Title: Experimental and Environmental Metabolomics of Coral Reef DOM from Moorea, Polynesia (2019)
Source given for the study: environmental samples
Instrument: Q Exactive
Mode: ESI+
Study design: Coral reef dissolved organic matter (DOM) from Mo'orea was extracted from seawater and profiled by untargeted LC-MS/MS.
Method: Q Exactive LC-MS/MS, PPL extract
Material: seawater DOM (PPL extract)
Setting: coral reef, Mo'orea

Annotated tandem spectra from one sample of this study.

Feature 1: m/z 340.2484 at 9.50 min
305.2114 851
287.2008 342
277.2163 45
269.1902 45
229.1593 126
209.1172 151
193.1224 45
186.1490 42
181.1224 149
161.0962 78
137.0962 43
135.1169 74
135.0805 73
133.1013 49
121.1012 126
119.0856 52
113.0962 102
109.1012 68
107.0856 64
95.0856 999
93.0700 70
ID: The ion is C19H34NO4+.
Assigned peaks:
- 305.2114 C19H29O3+ (H2O + NH3 lost)
- 287.2008 C19H27O2+ (2 H2O + NH3 lost)
- 277.2163 C18H29O2+ (CH5NO2 lost)
- 269.1902 C19H25O+ (H9NO3 lost)
- 229.1593 C16H21O+
- 209.1172 C12H17O3+
- 193.1224 C12H17O2+
- 186.1490 C10H20NO2+
- 181.1224 C11H17O2+
- 161.0962 C11H13O+
- 137.0962 C9H13O+
- 135.1169 C10H15+
- 135.0805 C9H11O+
- 133.1013 C10H13+
- 121.1012 C9H13+
- 119.0856 C9H11+
- 113.0962 C7H13O+
- 109.1012 C8H13+
- 107.0856 C8H11+
- 95.0856 C7H11+
- 93.0700 C7H9+

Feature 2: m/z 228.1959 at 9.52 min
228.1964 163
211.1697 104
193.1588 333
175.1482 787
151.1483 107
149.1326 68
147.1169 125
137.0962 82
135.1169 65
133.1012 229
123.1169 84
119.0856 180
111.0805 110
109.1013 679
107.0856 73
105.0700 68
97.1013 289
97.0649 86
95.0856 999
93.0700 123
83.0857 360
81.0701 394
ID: The ion is C13H26NO2+. Class: Fatty Acyls.
Assigned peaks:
- 228.1964 C13H26NO2+ (precursor)
- 211.1697 C13H23O2+ (NH3 lost)
- 193.1588 C13H21O+ (H2O + NH3 lost)
- 175.1482 C13H19+ (2 H2O + NH3 lost)
- 151.1483 C11H19+ (C2H7NO2 lost)
- 149.1326 C11H17+ (C2H9NO2 lost)
- 147.1169 C11H15+ (C2H11NO2 lost)
- 135.1169 C10H15+ (C3H11NO2 lost)
- 133.1012 C10H13+ (C3H13NO2 lost)
- 123.1169 C9H15+
- 119.0856 C9H11+
- 111.0805 C7H11O+
- 109.1013 C8H13+
- 107.0856 C8H11+
- 105.0700 C8H9+
- 97.1013 C7H13+
- 97.0649 C6H9O+
- 95.0856 C7H11+
- 93.0700 C7H9+
- 83.0857 C6H11+
- 81.0701 C6H9+

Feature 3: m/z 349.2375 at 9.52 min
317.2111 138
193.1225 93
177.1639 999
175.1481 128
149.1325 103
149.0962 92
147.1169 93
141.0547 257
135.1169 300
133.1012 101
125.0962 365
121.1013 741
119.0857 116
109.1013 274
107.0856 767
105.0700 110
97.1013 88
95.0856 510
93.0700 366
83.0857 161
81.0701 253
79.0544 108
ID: The ion is C21H33O4+.
Assigned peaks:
- 317.2111 C20H29O3+ (CH4O lost)
- 193.1225 C12H17O2+
- 177.1639 C13H21+
- 175.1481 C13H19+
- 149.1325 C11H17+
- 149.0962 C10H13O+
- 147.1169 C11H15+
- 141.0547 C7H9O3+
- 135.1169 C10H15+
- 133.1012 C10H13+
- 125.0962 C8H13O+
- 121.1013 C9H13+
- 119.0857 C9H11+
- 109.1013 C8H13+
- 107.0856 C8H11+
- 105.0700 C8H9+
- 97.1013 C7H13+
- 95.0856 C7H11+
- 93.0700 C7H9+
- 83.0857 C6H11+
- 81.0701 C6H9+
- 79.0544 C6H7+

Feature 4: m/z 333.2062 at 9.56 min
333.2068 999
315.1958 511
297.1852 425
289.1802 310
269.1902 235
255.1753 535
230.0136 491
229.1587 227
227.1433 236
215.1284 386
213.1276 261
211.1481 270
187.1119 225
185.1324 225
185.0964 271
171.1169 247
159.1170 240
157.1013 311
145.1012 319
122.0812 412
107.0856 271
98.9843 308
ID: The ion is C20H29O4+.
Assigned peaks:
- 333.2068 C20H29O4+ (precursor)
- 315.1958 C20H27O3+ (H2O lost)
- 297.1852 C20H25O2+ (2 H2O lost)
- 289.1802 C18H25O3+ (C2H4O lost)
- 269.1902 C19H25O+ (CH2O2 + H2O lost)
- 255.1753 C18H23O+ (C2H6O3 lost)
- 229.1587 C16H21O+
- 227.1433 C16H19O+
- 215.1284 C11H19O4+
- 213.1276 C15H17O+
- 211.1481 C16H19+
- 187.1119 C13H15O+
- 185.1324 C14H17+
- 185.0964 C13H13O+
- 171.1169 C13H15+
- 159.1170 C12H15+
- 157.1013 C12H13+
- 145.1012 C11H13+
- 107.0856 C8H11+

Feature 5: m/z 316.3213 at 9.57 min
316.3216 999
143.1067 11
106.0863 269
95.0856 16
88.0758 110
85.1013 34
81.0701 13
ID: The ion is C19H42NO2+.
Assigned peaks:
- 316.3216 C19H42NO2+ (precursor)
- 143.1067 C8H15O2+
- 95.0856 C7H11+
- 85.1013 C6H13+
- 81.0701 C6H9+

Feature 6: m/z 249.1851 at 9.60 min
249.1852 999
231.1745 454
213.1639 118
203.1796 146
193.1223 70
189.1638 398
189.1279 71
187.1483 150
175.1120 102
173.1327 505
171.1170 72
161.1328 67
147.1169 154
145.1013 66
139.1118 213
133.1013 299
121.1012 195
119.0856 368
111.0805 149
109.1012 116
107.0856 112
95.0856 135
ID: The ion is C16H25O2+.
Assigned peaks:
- 249.1852 C16H25O2+ (precursor)
- 231.1745 C16H23O+ (H2O lost)
- 213.1639 C16H21+ (2 H2O lost)
- 203.1796 C15H23+ (CH2O2 lost)
- 193.1223 C12H17O2+ (C4H8 lost)
- 189.1638 C14H21+ (C2H4O2 lost)
- 189.1279 C13H17O+ (C3H8O lost)
- 187.1483 C14H19+ (C2H6O2 lost)
- 175.1120 C12H15O+ (C4H10O lost)
- 173.1327 C13H17+ (C3H8O2 lost)
- 171.1170 C13H15+ (C3H10O2 lost)
- 161.1328 C12H17+ (C4H8O2 lost)
- 147.1169 C11H15+
- 145.1013 C11H13+
- 139.1118 C9H15O+
- 133.1013 C10H13+
- 121.1012 C9H13+
- 119.0856 C9H11+
- 111.0805 C7H11O+
- 109.1012 C8H13+
- 107.0856 C8H11+
- 95.0856 C7H11+

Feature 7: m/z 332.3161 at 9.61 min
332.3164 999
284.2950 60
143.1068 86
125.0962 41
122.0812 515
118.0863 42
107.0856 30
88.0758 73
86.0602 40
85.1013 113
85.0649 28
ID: Best ion formula, uncertain: C19H42NO3+.
Assigned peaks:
- 332.3164 C19H42NO3+ (precursor)
- 284.2950 C18H38NO+ (CH4O2 lost)
- 143.1068 C8H15O2+
- 125.0962 C8H13O+
- 122.0812 C4H12NO3+
- 118.0863 C5H12NO2+
- 107.0856 C8H11+
- 88.0758 C4H10NO+
- 86.0602 C4H8NO+
- 85.1013 C6H13+
- 85.0649 C5H9O+

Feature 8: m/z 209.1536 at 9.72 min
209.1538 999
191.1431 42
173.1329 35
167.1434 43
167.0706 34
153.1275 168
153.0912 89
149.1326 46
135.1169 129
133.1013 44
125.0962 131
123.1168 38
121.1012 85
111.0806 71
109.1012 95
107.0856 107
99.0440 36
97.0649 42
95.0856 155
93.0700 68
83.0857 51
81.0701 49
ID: The ion is C13H21O2+.
Assigned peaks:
- 209.1538 C13H21O2+ (precursor)
- 191.1431 C13H19O+ (H2O lost)
- 173.1329 C13H17+ (2 H2O lost)
- 167.1434 C11H19O+ (C2H2O lost)
- 153.1275 C10H17O+ (C3H4O lost)
- 153.0912 C9H13O2+ (C4H8 lost)
- 149.1326 C11H17+ (C2H4O2 lost)
- 135.1169 C10H15+ (C3H6O2 lost)
- 133.1013 C10H13+ (C3H8O2 lost)
- 125.0962 C8H13O+ (C5H8O lost)
- 123.1168 C9H15+ (C4H6O2 lost)
- 121.1012 C9H13+ (C4H8O2 lost)
- 111.0806 C7H11O+ (C6H10O lost)
- 109.1012 C8H13+
- 107.0856 C8H11+
- 99.0440 C5H7O2+
- 97.0649 C6H9O+
- 95.0856 C7H11+
- 93.0700 C7H9+
- 83.0857 C6H11+
- 81.0701 C6H9+

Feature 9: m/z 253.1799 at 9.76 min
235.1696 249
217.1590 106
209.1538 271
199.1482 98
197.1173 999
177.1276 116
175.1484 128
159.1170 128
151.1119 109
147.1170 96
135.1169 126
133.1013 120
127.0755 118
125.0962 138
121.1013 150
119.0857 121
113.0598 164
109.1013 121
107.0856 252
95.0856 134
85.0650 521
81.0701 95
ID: Ion C15H25O3+, likely [M+H]+ of C15H24O3; structure open.
Assigned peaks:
- 235.1696 C15H23O2+ (H2O lost)
- 217.1590 C15H21O+ (2 H2O lost)
- 209.1538 C13H21O2+ (C2H4O lost)
- 199.1482 C15H19+ (3 H2O lost)
- 197.1173 C11H17O3+ (C4H8 lost)
- 177.1276 C12H17O+ (C3H8O2 lost)
- 175.1484 C13H19+ (C2H6O3 lost)
- 159.1170 C12H15+ (C3H10O3 lost)
- 151.1119 C10H15O+
- 147.1170 C11H15+
- 135.1169 C10H15+
- 133.1013 C10H13+
- 127.0755 C7H11O2+
- 125.0962 C8H13O+
- 121.1013 C9H13+
- 119.0857 C9H11+
- 113.0598 C6H9O2+
- 109.1013 C8H13+
- 107.0856 C8H11+
- 95.0856 C7H11+
- 85.0650 C5H9O+
- 81.0701 C6H9+

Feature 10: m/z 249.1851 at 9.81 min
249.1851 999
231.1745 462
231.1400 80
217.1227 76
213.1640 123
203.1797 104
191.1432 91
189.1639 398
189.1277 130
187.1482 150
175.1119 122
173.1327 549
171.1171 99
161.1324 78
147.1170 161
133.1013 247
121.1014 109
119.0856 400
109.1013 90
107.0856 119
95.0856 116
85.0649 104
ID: The ion is C16H25O2+.
Assigned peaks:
- 249.1851 C16H25O2+ (precursor)
- 231.1745 C16H23O+ (H2O lost)
- 213.1640 C16H21+ (2 H2O lost)
- 203.1797 C15H23+ (CH2O2 lost)
- 191.1432 C13H19O+ (C3H6O lost)
- 189.1639 C14H21+ (C2H4O2 lost)
- 189.1277 C13H17O+ (C3H8O lost)
- 187.1482 C14H19+ (C2H6O2 lost)
- 175.1119 C12H15O+ (C4H10O lost)
- 173.1327 C13H17+ (C3H8O2 lost)
- 171.1171 C13H15+ (C3H10O2 lost)
- 161.1324 C12H17+ (C4H8O2 lost)
- 147.1170 C11H15+
- 133.1013 C10H13+
- 121.1014 C9H13+
- 119.0856 C9H11+
- 109.1013 C8H13+
- 107.0856 C8H11+
- 95.0856 C7H11+
- 85.0649 C5H9O+

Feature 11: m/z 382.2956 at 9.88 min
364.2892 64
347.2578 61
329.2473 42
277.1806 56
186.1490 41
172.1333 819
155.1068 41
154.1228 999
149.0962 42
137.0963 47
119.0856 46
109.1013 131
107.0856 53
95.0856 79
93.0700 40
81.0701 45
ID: The ion is C22H40NO4+.
Assigned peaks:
- 347.2578 C22H35O3+ (H2O + NH3 lost)
- 329.2473 C22H33O2+ (2 H2O + NH3 lost)
- 186.1490 C10H20NO2+
- 172.1333 C9H18NO2+
- 155.1068 C9H15O2+
- 154.1228 C9H16NO+
- 149.0962 C10H13O+
- 137.0963 C9H13O+
- 119.0856 C9H11+
- 109.1013 C8H13+
- 107.0856 C8H11+
- 95.0856 C7H11+
- 93.0700 C7H9+
- 81.0701 C6H9+

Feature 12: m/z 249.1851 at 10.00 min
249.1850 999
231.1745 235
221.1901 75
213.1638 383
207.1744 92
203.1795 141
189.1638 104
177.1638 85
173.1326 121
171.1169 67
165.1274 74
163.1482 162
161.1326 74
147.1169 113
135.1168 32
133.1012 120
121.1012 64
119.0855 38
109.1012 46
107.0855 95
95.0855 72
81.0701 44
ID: The ion is C16H25O2+.
Assigned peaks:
- 249.1850 C16H25O2+ (precursor)
- 231.1745 C16H23O+ (H2O lost)
- 221.1901 C15H25O+ (CO lost)
- 213.1638 C16H21+ (2 H2O lost)
- 207.1744 C14H23O+ (C2H2O lost)
- 203.1795 C15H23+ (CH2O2 lost)
- 189.1638 C14H21+ (C2H4O2 lost)
- 177.1638 C13H21+ (C3H4O2 lost)
- 173.1326 C13H17+ (C3H8O2 lost)
- 171.1169 C13H15+ (C3H10O2 lost)
- 165.1274 C11H17O+ (C5H8O lost)
- 163.1482 C12H19+ (C4H6O2 lost)
- 161.1326 C12H17+ (C4H8O2 lost)
- 147.1169 C11H15+
- 135.1168 C10H15+
- 133.1012 C10H13+
- 121.1012 C9H13+
- 119.0855 C9H11+
- 109.1012 C8H13+
- 107.0855 C8H11+
- 95.0855 C7H11+
- 81.0701 C6H9+

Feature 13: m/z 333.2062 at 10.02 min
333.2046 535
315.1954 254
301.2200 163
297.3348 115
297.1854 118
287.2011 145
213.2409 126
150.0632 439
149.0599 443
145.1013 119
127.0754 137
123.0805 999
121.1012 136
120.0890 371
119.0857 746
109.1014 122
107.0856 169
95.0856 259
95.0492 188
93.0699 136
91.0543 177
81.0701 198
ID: Ion C20H29O4+, likely [M+H]+ of C20H28O4; structure open.
Ranked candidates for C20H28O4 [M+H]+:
- CC1CC(O)C2(C)C(C(=O)O)=CCCC2C1(C)CCc1ccoc1 (0.07)
- CC1CCC2(CO)C(C(=O)O)=CCCC2C1(C)CCc1ccoc1 (0.07)
- CC1CCC2(C)C(C(=O)O)=CC(O)CC2C1(C)CCc1ccoc1 (0.03)
- not listed (0.83)
Assigned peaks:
- 333.2046 C20H29O4+ (precursor)
- 315.1954 C20H27O3+ (H2O lost)
- 297.1854 C20H25O2+ (2 H2O lost)
- 287.2011 C19H27O2+ (CH2O2 lost)
- 149.0599 C9H9O2+
- 145.1013 C11H13+
- 127.0754 C7H11O2+
- 123.0805 C8H11O+
- 121.1012 C9H13+
- 119.0857 C9H11+
- 109.1014 C8H13+
- 107.0856 C8H11+
- 95.0856 C7H11+
- 95.0492 C6H7O+
- 93.0699 C7H9+
- 91.0543 C7H7+
- 81.0701 C6H9+

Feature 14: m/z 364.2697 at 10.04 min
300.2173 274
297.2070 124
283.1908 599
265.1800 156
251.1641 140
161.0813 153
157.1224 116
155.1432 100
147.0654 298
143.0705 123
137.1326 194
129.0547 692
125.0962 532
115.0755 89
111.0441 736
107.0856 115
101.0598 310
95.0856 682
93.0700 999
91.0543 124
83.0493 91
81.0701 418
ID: The ion is C18H38NO6+. Class: Fatty Acyls.
Assigned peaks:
- 300.2173 C16H30NO4+ (C2H8O2 lost)
- 297.2070 C17H29O4+ (CH9NO2 lost)
- 283.1908 C16H27O4+ (C2H11NO2 lost)
- 265.1800 C16H25O3+ (C2H13NO3 lost)
- 251.1641 C15H23O3+
- 161.0813 C7H13O4+
- 157.1224 C9H17O2+
- 155.1432 C10H19O+
- 147.0654 C6H11O4+
- 143.0705 C7H11O3+
- 137.1326 C10H17+
- 129.0547 C6H9O3+
- 125.0962 C8H13O+
- 115.0755 C6H11O2+
- 111.0441 C6H7O2+
- 107.0856 C8H11+
- 101.0598 C5H9O2+
- 95.0856 C7H11+
- 93.0700 C7H9+
- 91.0543 C7H7+
- 83.0493 C5H7O+
- 81.0701 C6H9+

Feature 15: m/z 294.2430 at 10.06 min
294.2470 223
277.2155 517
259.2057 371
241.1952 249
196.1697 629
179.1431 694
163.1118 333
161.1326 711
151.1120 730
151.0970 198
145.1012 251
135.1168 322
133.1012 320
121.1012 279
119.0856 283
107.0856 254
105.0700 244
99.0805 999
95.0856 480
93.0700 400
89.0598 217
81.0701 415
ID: The ion is C18H32NO2+.
Assigned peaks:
- 277.2155 C18H29O2+ (NH3 lost)
- 259.2057 C18H27O+ (H2O + NH3 lost)
- 241.1952 C18H25+ (2 H2O + NH3 lost)
- 196.1697 C12H22NO+ (C6H10O lost)
- 179.1431 C12H19O+
- 163.1118 C11H15O+
- 161.1326 C12H17+
- 151.1120 C10H15O+
- 145.1012 C11H13+
- 135.1168 C10H15+
- 133.1012 C10H13+
- 121.1012 C9H13+
- 119.0856 C9H11+
- 107.0856 C8H11+
- 105.0700 C8H9+
- 99.0805 C6H11O+
- 95.0856 C7H11+
- 93.0700 C7H9+
- 81.0701 C6H9+

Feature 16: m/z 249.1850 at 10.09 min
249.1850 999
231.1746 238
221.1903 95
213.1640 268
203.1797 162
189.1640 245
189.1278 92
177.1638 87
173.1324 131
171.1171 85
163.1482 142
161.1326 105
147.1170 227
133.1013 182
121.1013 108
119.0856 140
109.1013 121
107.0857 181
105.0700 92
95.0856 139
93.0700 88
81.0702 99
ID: The ion is C16H25O2+.
Assigned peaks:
- 249.1850 C16H25O2+ (precursor)
- 231.1746 C16H23O+ (H2O lost)
- 221.1903 C15H25O+ (CO lost)
- 213.1640 C16H21+ (2 H2O lost)
- 203.1797 C15H23+ (CH2O2 lost)
- 189.1640 C14H21+ (C2H4O2 lost)
- 189.1278 C13H17O+ (C3H8O lost)
- 177.1638 C13H21+ (C3H4O2 lost)
- 173.1324 C13H17+ (C3H8O2 lost)
- 171.1171 C13H15+ (C3H10O2 lost)
- 163.1482 C12H19+ (C4H6O2 lost)
- 161.1326 C12H17+ (C4H8O2 lost)
- 147.1170 C11H15+
- 133.1013 C10H13+
- 121.1013 C9H13+
- 119.0856 C9H11+
- 109.1013 C8H13+
- 107.0857 C8H11+
- 105.0700 C8H9+
- 95.0856 C7H11+
- 93.0700 C7H9+
- 81.0702 C6H9+

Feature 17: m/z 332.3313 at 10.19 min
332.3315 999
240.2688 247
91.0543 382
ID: Benzyl-dimethyl-tetradecylammonium, CCCCCCCCCCCCCC[N+](C)(C)Cc1ccccc1 or a close isomer (C23H42N, [M]+).
Ranked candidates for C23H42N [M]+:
- Benzyl-dimethyl-tetradecylammonium, CCCCCCCCCCCCCC[N+](C)(C)Cc1ccccc1 (0.99)
- not listed (0.01)
Assigned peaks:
- 332.3315 C23H42N+ (precursor)
- 240.2688 C16H34N+ (C7H8 lost)
- 91.0543 C7H7+

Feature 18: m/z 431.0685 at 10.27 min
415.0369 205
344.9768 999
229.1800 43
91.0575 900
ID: No confident match or formula.

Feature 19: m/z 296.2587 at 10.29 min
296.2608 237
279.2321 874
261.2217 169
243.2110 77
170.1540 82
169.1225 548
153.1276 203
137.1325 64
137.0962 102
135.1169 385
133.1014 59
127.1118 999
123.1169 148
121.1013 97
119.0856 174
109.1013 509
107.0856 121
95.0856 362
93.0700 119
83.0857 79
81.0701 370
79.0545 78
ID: The ion is C18H34NO2+.
Assigned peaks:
- 296.2608 C18H34NO2+ (precursor)
- 279.2321 C18H31O2+ (NH3 lost)
- 261.2217 C18H29O+ (H2O + NH3 lost)
- 243.2110 C18H27+ (2 H2O + NH3 lost)
- 170.1540 C10H20NO+
- 169.1225 C10H17O2+
- 153.1276 C10H17O+
- 137.1325 C10H17+
- 137.0962 C9H13O+
- 135.1169 C10H15+
- 133.1014 C10H13+
- 127.1118 C8H15O+
- 123.1169 C9H15+
- 121.1013 C9H13+
- 119.0856 C9H11+
- 109.1013 C8H13+
- 107.0856 C8H11+
- 95.0856 C7H11+
- 93.0700 C7H9+
- 83.0857 C6H11+
- 81.0701 C6H9+
- 79.0545 C6H7+

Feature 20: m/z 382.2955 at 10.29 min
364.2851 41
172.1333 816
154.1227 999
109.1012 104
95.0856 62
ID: The ion is C22H40NO4+.
Assigned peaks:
- 364.2851 C22H38NO3+ (H2O lost)
- 172.1333 C9H18NO2+
- 154.1227 C9H16NO+
- 109.1012 C8H13+
- 95.0856 C7H11+

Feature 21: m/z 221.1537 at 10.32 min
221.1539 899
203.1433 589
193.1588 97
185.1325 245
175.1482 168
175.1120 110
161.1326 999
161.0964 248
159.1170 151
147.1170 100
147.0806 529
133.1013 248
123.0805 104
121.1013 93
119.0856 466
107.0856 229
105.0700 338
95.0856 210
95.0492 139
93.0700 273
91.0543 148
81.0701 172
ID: The ion is C14H21O2+.
Assigned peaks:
- 221.1539 C14H21O2+ (precursor)
- 203.1433 C14H19O+ (H2O lost)
- 193.1588 C13H21O+ (CO lost)
- 185.1325 C14H17+ (2 H2O lost)
- 175.1482 C13H19+ (CH2O2 lost)
- 175.1120 C12H15O+ (C2H6O lost)
- 161.1326 C12H17+ (C2H4O2 lost)
- 161.0964 C11H13O+ (C3H8O lost)
- 159.1170 C12H15+ (C2H6O2 lost)
- 147.1170 C11H15+ (C3H6O2 lost)
- 147.0806 C10H11O+ (C4H10O lost)
- 133.1013 C10H13+ (C4H8O2 lost)
- 123.0805 C8H11O+ (C6H10O lost)
- 121.1013 C9H13+
- 119.0856 C9H11+
- 107.0856 C8H11+
- 105.0700 C8H9+
- 95.0856 C7H11+
- 95.0492 C6H7O+
- 93.0700 C7H9+
- 91.0543 C7H7+
- 81.0701 C6H9+

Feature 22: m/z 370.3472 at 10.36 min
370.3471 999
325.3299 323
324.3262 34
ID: No confident match or formula.

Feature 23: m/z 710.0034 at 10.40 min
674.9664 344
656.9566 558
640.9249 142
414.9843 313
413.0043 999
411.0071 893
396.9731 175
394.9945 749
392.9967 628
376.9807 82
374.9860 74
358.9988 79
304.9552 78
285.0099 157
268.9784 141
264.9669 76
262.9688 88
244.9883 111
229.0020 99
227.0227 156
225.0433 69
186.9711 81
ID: No annotation.

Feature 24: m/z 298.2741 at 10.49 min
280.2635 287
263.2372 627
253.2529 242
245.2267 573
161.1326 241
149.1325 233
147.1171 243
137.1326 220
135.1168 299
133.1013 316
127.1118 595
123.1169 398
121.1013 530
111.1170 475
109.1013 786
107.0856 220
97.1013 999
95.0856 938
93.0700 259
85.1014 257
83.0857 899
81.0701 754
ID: The ion is C18H36NO2+. Class: Fatty Acyls.
Assigned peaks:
- 280.2635 C18H34NO+ (H2O lost)
- 263.2372 C18H31O+ (H2O + NH3 lost)
- 253.2529 C17H33O+ (CH3NO lost)
- 245.2267 C18H29+ (2 H2O + NH3 lost)
- 161.1326 C12H17+
- 149.1325 C11H17+
- 147.1171 C11H15+
- 137.1326 C10H17+
- 135.1168 C10H15+
- 133.1013 C10H13+
- 127.1118 C8H15O+
- 123.1169 C9H15+
- 121.1013 C9H13+
- 111.1170 C8H15+
- 109.1013 C8H13+
- 107.0856 C8H11+
- 97.1013 C7H13+
- 95.0856 C7H11+
- 93.0700 C7H9+
- 85.1014 C6H13+
- 83.0857 C6H11+
- 81.0701 C6H9+

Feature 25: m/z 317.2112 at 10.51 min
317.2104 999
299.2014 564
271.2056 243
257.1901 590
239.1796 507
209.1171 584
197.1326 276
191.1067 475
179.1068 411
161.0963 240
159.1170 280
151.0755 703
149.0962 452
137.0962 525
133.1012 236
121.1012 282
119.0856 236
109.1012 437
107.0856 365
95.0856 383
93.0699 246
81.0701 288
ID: The ion is C20H29O3+.
Assigned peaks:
- 317.2104 C20H29O3+ (precursor)
- 299.2014 C20H27O2+ (H2O lost)
- 271.2056 C19H27O+ (CH2O2 lost)
- 257.1901 C18H25O+ (C2H4O2 lost)
- 239.1796 C18H23+ (C2H6O3 lost)
- 209.1171 C12H17O3+
- 197.1326 C15H17+
- 191.1067 C12H15O2+
- 179.1068 C11H15O2+
- 161.0963 C11H13O+
- 159.1170 C12H15+
- 151.0755 C9H11O2+
- 149.0962 C10H13O+
- 137.0962 C9H13O+
- 133.1012 C10H13+
- 121.1012 C9H13+
- 119.0856 C9H11+
- 109.1012 C8H13+
- 107.0856 C8H11+
- 95.0856 C7H11+
- 93.0699 C7H9+
- 81.0701 C6H9+
